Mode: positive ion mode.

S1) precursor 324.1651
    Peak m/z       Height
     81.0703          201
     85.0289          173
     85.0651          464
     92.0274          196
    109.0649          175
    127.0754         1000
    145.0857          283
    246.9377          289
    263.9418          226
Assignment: C13H26NO8+; most likely C13H22O8 as [M+NH4]+. No structure assigned.
Annotated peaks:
- m/z 81.0703 C6H9+
- m/z 85.0289 C4H5O2+
- m/z 85.0651 C5H9O+
- m/z 109.0649 C7H9O+
- m/z 127.0754 C7H11O2+
- m/z 145.0857 C7H13O3+

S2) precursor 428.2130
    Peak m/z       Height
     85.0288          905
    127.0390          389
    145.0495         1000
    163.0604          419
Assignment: C17H34NO11+; most likely C17H30O11 as [M+NH4]+. No structure assigned. Class: Fatty Acyls.
Annotated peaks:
- m/z 85.0288 C4H5O2+
- m/z 127.0390 C6H7O3+
- m/z 145.0495 C6H9O4+
- m/z 163.0604 C6H11O5+
Structure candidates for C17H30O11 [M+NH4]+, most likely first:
- CC(C)=CCOC1OC(COC2OC(CO)C(O)C(O)C2O)C(O)C(O)C1O, p=35%
- Lentztrehalose B, CC(C)=CCOC1C(CO)OC(OC2OC(CO)C(O)C(O)C2O)C(O)C1O, p=3%
- something else, p=62%

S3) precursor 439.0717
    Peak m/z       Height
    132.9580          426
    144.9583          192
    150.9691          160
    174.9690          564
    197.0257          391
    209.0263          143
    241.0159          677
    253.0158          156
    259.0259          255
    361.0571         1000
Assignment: Unassigned.

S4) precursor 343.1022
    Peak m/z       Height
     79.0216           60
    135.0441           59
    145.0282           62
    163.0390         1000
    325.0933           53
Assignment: Ion formula C15H19O9+; adduct and structure open. Class: Cinnamic acids and derivatives.
Annotated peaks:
- m/z 135.0441 C8H7O2+
- m/z 145.0282 C9H5O2+
- m/z 163.0390 C9H7O3+

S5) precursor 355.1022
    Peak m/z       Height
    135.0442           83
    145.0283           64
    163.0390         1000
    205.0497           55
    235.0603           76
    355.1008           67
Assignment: Ion formula C16H19O9+; adduct and structure open. Class: Cinnamic acids and derivatives.
Annotated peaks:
- m/z 135.0442 C8H7O2+
- m/z 145.0283 C9H5O2+
- m/z 163.0390 C9H7O3+
- m/z 205.0497 C11H9O4+
- m/z 235.0603 C12H11O5+
- m/z 355.1008 precursor

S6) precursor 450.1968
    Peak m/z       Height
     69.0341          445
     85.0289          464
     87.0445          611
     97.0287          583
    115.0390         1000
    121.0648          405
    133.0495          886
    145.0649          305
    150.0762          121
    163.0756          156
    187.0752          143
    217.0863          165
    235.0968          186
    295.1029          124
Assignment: osmanthuside H, OCC1(O)COC(OCC2OC(OCCc3ccc(O)cc3)C(O)C(O)C2O)C1O or a close isomer (C19H28O11, [M+NH4]+). Class: Phenols.
Annotated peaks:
- m/z 69.0341 C4H5O+
- m/z 85.0289 C4H5O2+
- m/z 87.0445 C4H7O2+
- m/z 97.0287 C5H5O2+
- m/z 115.0390 C5H7O3+
- m/z 121.0648 C8H9O+
- m/z 133.0495 C5H9O4+
- m/z 145.0649 C10H9O+
- m/z 150.0762 C5H12NO4+
- m/z 163.0756 C10H11O2+
- m/z 187.0752 C12H11O2+
- m/z 217.0863 C13H13O3+
- m/z 235.0968 C13H15O4+
- m/z 295.1029 C11H19O9+

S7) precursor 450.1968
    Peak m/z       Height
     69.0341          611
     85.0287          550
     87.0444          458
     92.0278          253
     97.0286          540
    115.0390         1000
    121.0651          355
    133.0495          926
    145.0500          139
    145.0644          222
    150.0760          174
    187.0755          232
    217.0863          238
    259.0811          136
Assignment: osmanthuside H, OCC1(O)COC(OCC2OC(OCCc3ccc(O)cc3)C(O)C(O)C2O)C1O or a close isomer (C19H28O11, [M+NH4]+). Class: Phenols.
Annotated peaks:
- m/z 69.0341 C4H5O+
- m/z 85.0287 C4H5O2+
- m/z 87.0444 C4H7O2+
- m/z 97.0286 C5H5O2+
- m/z 115.0390 C5H7O3+
- m/z 121.0651 C8H9O+
- m/z 133.0495 C5H9O4+
- m/z 145.0500 C6H9O4+
- m/z 145.0644 C10H9O+
- m/z 150.0760 C5H12NO4+
- m/z 187.0755 C12H11O2+
- m/z 217.0863 C13H13O3+
- m/z 259.0811 C11H15O7+

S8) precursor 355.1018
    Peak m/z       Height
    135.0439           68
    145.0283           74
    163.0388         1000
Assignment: C16H18O9, seen as [M+H]+. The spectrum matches Chlorogenic Acid, O=C(C=Cc1ccc(O)c(O)c1)OC1CC(O)(C(=O)O)CC(O)C1O (MSI level 2). Ambiguous: Cryptochlorogenic acid (O=C(C=Cc1ccc(O)c(O)c1)OC1C(O)CC(O)(C(=O)O)CC1O) fits too. Class: Organooxygen compounds.
Annotated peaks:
- m/z 135.0439 C8H7O2+
- m/z 145.0283 C9H5O2+
- m/z 163.0388 C9H7O3+

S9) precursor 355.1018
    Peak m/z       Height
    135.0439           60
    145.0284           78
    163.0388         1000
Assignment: [M+H]+, C16H18O9, O=C(C=Cc1ccc(O)c(O)c1)OC1CC(O)(C(=O)O)CC(O)C1O, Chlorogenic Acid [level 2] Could also be Cryptochlorogenic acid (O=C(C=Cc1ccc(O)c(O)c1)OC1C(O)CC(O)(C(=O)O)CC1O). (Organic oxygen compounds > Organooxygen compounds).
Annotated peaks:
- m/z 135.0439 C8H7O2+
- m/z 145.0284 C9H5O2+
- m/z 163.0388 C9H7O3+

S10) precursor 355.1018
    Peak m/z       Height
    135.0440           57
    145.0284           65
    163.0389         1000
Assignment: Ion formula C16H19O9+; adduct and structure open. Class: Cinnamic acids and derivatives.
Annotated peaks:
- m/z 135.0440 C8H7O2+
- m/z 145.0284 C9H5O2+
- m/z 163.0389 C9H7O3+

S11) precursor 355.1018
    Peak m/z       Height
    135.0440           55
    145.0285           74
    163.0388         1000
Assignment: Ion formula C16H19O9+; adduct and structure open. Class: Cinnamic acids and derivatives.
Annotated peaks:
- m/z 135.0440 C8H7O2+
- m/z 145.0285 C9H5O2+
- m/z 163.0388 C9H7O3+

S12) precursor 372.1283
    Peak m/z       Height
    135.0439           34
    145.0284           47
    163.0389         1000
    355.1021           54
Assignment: C16H22NO9+; most likely C16H18O9 as [M+NH4]+. No structure assigned. Class: Cinnamic acids and derivatives.
Annotated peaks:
- m/z 145.0284 C9H5O2+
- m/z 163.0389 C9H7O3+
- m/z 355.1021 C16H19O9+ loss of NH3
Structure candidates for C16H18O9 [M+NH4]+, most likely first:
- Chlorogenic Acid, O=C(C=Cc1ccc(O)c(O)c1)OC1CC(O)(C(=O)O)CC(O)C1O, p=10%
- something else, p=90%

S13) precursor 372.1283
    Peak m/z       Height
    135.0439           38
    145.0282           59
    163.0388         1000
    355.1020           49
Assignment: C16H22NO9+; most likely C16H18O9 as [M+NH4]+. No structure assigned. Class: Cinnamic acids and derivatives.
Annotated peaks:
- m/z 145.0282 C9H5O2+
- m/z 163.0388 C9H7O3+
- m/z 355.1020 C16H19O9+ loss of NH3
Structure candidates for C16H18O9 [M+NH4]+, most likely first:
- Chlorogenic Acid, O=C(C=Cc1ccc(O)c(O)c1)OC1CC(O)(C(=O)O)CC(O)C1O, p=10%
- something else, p=90%

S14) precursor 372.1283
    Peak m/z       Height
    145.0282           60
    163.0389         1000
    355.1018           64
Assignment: C16H22NO9+; most likely C16H18O9 as [M+NH4]+. No structure assigned. Class: Cinnamic acids and derivatives.
Annotated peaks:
- m/z 145.0282 C9H5O2+
- m/z 163.0389 C9H7O3+
- m/z 355.1018 C16H19O9+ loss of NH3
Structure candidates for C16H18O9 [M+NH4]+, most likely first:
- Chlorogenic Acid, O=C(C=Cc1ccc(O)c(O)c1)OC1CC(O)(C(=O)O)CC(O)C1O, p=10%
- something else, p=90%

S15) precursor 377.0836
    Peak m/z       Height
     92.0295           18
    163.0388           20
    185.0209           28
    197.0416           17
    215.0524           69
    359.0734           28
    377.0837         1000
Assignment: Level 2: Chlorogenic Acid | C16H18O9 | [M+Na]+ | O=C(C=Cc1ccc(O)c(O)c1)OC1CC(O)(C(=O)O)CC(O)C1O Stereochemistry is not determined. Belongs to Organic oxygen compounds > Organooxygen compounds. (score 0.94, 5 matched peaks).
Annotated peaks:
- m/z 163.0388 C9H7O3+ caffeoyl acylium
- m/z 185.0209 C9H6NaO3+
- m/z 197.0416 C7H10NaO5+
- m/z 215.0524 C7H12NaO6+
- m/z 359.0734 C16H16NaO8+ loss of H2O
- m/z 377.0837 precursor

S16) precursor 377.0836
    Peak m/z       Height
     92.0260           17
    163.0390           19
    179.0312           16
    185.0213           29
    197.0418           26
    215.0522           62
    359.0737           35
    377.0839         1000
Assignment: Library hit: Chlorogenic Acid; C16H18O9; [M+Na]+; O=C(C=Cc1ccc(O)c(O)c1)OC1CC(O)(C(=O)O)CC(O)C1O. Class: Organic oxygen compounds > Organooxygen compounds. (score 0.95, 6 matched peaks).
Annotated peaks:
- m/z 163.0390 C9H7O3+ caffeoyl acylium
- m/z 179.0312 C7H8NaO4+
- m/z 185.0213 C9H6NaO3+
- m/z 197.0418 C7H10NaO5+
- m/z 215.0522 C7H12NaO6+
- m/z 359.0737 C16H16NaO8+ loss of H2O
- m/z 377.0839 precursor

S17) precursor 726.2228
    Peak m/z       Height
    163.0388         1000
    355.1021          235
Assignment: C32H40NO18+; most likely C32H36O18 as [M+NH4]+. No structure assigned. Class: Organooxygen compounds.
Annotated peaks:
- m/z 163.0388 C9H7O3+
- m/z 355.1021 C16H19O9+

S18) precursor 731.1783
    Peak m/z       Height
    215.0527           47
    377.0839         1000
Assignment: Ion formula C32H36NaO18+; adduct and structure open. Class: Organooxygen compounds.
Annotated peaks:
- m/z 215.0527 C7H12NaO6+
- m/z 377.0839 C16H18NaO9+

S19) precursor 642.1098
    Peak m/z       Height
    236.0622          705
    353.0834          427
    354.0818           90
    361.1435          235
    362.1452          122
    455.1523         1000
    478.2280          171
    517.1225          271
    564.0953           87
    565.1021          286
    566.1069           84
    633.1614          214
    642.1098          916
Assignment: Unknown.

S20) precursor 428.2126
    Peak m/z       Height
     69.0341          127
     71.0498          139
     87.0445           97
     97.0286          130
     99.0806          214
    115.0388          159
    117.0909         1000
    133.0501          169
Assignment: C17H34NO11+; most likely C17H30O11 as [M+NH4]+. No structure assigned.
Annotated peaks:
- m/z 69.0341 C4H5O+
- m/z 71.0498 C4H7O+
- m/z 87.0445 C4H7O2+
- m/z 97.0286 C5H5O2+
- m/z 99.0806 C6H11O+
- m/z 115.0388 C5H7O3+
- m/z 117.0909 C6H13O2+
- m/z 133.0501 C5H9O4+

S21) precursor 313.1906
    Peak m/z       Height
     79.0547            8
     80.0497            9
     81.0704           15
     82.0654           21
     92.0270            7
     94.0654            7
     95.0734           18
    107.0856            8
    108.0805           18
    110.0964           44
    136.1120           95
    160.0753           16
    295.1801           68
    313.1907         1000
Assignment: Ion formula C19H25N2O2+; adduct and structure open.
Annotated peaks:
- m/z 79.0547 C6H7+
- m/z 80.0497 C5H6N+
- m/z 81.0704 C6H9+
- m/z 82.0654 C5H8N+
- m/z 94.0654 C6H8N+
- m/z 107.0856 C8H11+
- m/z 108.0805 C7H10N+
- m/z 110.0964 C7H12N+
- m/z 136.1120 C9H14N+
- m/z 160.0753 C10H10NO+
- m/z 295.1801 C19H23N2O+ loss of H2O
- m/z 313.1907 precursor

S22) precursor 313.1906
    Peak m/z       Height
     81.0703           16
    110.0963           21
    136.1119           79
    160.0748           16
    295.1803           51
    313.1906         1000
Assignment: Ion formula C19H25N2O2+; adduct and structure open.
Annotated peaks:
- m/z 81.0703 C6H9+
- m/z 110.0963 C7H12N+
- m/z 136.1119 C9H14N+
- m/z 160.0748 C10H10NO+
- m/z 295.1803 C19H23N2O+ loss of H2O
- m/z 313.1906 precursor

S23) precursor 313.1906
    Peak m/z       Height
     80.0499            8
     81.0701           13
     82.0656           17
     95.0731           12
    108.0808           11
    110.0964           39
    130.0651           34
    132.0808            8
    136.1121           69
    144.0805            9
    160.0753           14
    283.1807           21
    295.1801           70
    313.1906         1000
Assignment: Ion formula C19H25N2O2+; adduct and structure open.
Annotated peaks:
- m/z 80.0499 C5H6N+
- m/z 81.0701 C6H9+
- m/z 82.0656 C5H8N+
- m/z 108.0808 C7H10N+
- m/z 110.0964 C7H12N+
- m/z 130.0651 C9H8N+
- m/z 132.0808 C9H10N+
- m/z 136.1121 C9H14N+
- m/z 144.0805 C10H10N+
- m/z 160.0753 C10H10NO+
- m/z 283.1807 C18H23N2O+ loss of CH2O
- m/z 295.1801 C19H23N2O+ loss of H2O
- m/z 313.1906 precursor

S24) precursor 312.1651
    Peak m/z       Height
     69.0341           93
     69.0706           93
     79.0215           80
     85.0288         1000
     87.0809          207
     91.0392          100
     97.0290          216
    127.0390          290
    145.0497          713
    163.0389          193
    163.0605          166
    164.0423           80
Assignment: C12H26NO8+; most likely C12H22O8 as [M+NH4]+. No structure assigned.
Annotated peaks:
- m/z 69.0341 C4H5O+
- m/z 69.0706 C5H9+
- m/z 85.0288 C4H5O2+
- m/z 87.0809 C5H11O+
- m/z 91.0392 C3H7O3+
- m/z 97.0290 C5H5O2+
- m/z 127.0390 C6H7O3+
- m/z 145.0497 C6H9O4+
- m/z 163.0389 C9H7O3+
- m/z 163.0605 C6H11O5+

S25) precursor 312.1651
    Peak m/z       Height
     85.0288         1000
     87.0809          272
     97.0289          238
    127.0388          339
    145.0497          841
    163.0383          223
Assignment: C12H26NO8+; most likely C12H22O8 as [M+NH4]+. No structure assigned.
Annotated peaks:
- m/z 85.0288 C4H5O2+
- m/z 87.0809 C5H11O+
- m/z 97.0289 C5H5O2+
- m/z 127.0388 C6H7O3+
- m/z 145.0497 C6H9O4+
- m/z 163.0383 C9H7O3+

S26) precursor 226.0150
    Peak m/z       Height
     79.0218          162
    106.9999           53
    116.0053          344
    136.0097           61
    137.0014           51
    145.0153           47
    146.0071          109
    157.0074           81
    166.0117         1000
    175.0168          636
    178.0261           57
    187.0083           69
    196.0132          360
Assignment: No confident match or formula.

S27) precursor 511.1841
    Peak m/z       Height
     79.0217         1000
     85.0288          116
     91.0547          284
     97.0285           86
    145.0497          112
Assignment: C21H35O12S+ fits the precursor and fragments; [M+H]+ of C21H34O12S. Structure not assigned.
Annotated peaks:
- m/z 79.0217 C2H7OS+
- m/z 85.0288 C4H5O2+
- m/z 91.0547 C7H7+
- m/z 97.0285 C5H5O2+
- m/z 145.0497 C6H9O4+

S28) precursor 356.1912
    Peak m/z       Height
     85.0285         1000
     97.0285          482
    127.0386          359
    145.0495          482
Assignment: C14H30NO9+; most likely C14H26O9 as [M+NH4]+. No structure assigned.
Annotated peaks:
- m/z 85.0285 C4H5O2+
- m/z 97.0285 C5H5O2+
- m/z 127.0386 C6H7O3+
- m/z 145.0495 C6H9O4+

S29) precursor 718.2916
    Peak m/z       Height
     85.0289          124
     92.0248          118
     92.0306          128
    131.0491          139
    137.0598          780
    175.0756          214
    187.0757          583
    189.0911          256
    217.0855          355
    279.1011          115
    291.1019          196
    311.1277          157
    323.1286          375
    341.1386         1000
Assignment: C32H48NO17+; most likely C32H44O17 as [M+NH4]+. No structure assigned. Class: Lignan glycosides.
Annotated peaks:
- m/z 85.0289 C4H5O2+
- m/z 92.0248 C6H4O+•
- m/z 131.0491 C9H7O+
- m/z 137.0598 C8H9O2+
- m/z 175.0756 C11H11O2+
- m/z 187.0757 C12H11O2+
- m/z 189.0911 C12H13O2+
- m/z 217.0855 C13H13O3+
- m/z 279.1011 C18H15O3+
- m/z 291.1019 C19H15O3+
- m/z 311.1277 C19H19O4+
- m/z 323.1286 C20H19O4+
- m/z 341.1386 C20H21O5+

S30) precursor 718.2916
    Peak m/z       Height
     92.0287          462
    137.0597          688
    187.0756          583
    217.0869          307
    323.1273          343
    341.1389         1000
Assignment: C32H48NO17+; most likely C32H44O17 as [M+NH4]+. No structure assigned. Class: Lignan glycosides.
Annotated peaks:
- m/z 137.0597 C8H9O2+
- m/z 187.0756 C12H11O2+
- m/z 217.0869 C13H13O3+
- m/z 323.1273 C20H19O4+
- m/z 341.1389 C20H21O5+
